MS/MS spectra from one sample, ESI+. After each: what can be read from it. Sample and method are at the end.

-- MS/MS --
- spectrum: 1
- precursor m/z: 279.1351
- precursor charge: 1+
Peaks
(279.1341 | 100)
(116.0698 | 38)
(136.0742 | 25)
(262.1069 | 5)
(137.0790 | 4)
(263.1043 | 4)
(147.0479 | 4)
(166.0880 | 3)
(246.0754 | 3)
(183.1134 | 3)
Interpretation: Formula C14H18N2O4, ion [M+H]+. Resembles tyrosyl-proline (NC(Cc1ccc(O)cc1)C(=O)N1CCCC1C(=O)O) but not peak for peak; possibly an isomer. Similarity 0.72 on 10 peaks. It comes off at 1.1 min.
Annotated peaks: 116.0698: C5H10NO2+; 136.0742: C8H10NO+; 262.1069: C14H16NO4+ loss of NH3; 263.1043: C13H15N2O4+ loss of CH4; 279.1341: C14H19N2O4+ (precursor)

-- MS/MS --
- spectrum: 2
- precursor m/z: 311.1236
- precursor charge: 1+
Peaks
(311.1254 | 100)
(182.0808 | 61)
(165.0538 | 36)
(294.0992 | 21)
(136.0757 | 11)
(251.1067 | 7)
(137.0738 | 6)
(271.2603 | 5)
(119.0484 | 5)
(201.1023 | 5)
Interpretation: C14H18N2O6, [M+H]+: Glutamyltyrosine or an isomer (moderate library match). NC(CCC(O)=NC(Cc1ccc(O)cc1)C(=O)O)C(=O)O. It comes off at 0.9 min.
Annotated peaks: 119.0484: C8H7O+; 136.0757: C8H10NO+; 165.0538: C9H9O3+; 182.0808: C9H12NO3+; 294.0992: C14H16NO6+ loss of NH3; 311.1254: C14H19N2O6+ (precursor)

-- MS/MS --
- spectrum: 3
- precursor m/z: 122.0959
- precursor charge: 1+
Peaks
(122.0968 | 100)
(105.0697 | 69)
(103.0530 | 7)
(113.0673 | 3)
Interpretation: Composition C8H12N+; not identified further. (p = 1.00). It comes off at 0.9 min.
Annotated peaks: 105.0697: C8H9+ loss of NH3; 122.0968: C8H12N+ (precursor)

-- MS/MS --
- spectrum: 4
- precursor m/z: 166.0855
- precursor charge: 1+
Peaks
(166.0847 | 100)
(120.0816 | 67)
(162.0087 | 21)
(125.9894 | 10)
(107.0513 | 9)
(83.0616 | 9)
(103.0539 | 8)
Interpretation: Composition C9H12NO2+; not identified further. (p = 1.00). It comes off at 0.8 min.
Chance of each structure: Cinnamic acid, O=C(O)C=Cc1ccccc1 as [M+NH4]+ 30%; Phenylalanine, NC(Cc1ccccc1)C(=O)O as [M+H]+ 7%; none of these 63%
Annotated peaks: 103.0539: C8H7+ loss of CH5NO2; 120.0816: C8H10N+ loss of CH2O2; 166.0847: C9H12NO2+ (precursor)

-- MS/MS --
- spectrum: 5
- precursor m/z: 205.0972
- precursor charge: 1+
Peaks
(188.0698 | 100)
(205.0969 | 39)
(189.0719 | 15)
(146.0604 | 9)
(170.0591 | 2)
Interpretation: Composition C11H13N2O2+; not identified further. (p = 1.00). It comes off at 0.8 min.
Annotated peaks: 146.0604: C9H8NO+ loss of C2H5NO; 188.0698: C11H10NO2+ loss of NH3; 205.0969: C11H13N2O2+ (precursor)

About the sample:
Species: Homo sapiens
Instrument: maXis
Preparation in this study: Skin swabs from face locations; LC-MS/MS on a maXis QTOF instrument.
Treatment: Colgate facial cleanser
Time: day 14, 0 hours after use
Material: facial skin swab
Dataset: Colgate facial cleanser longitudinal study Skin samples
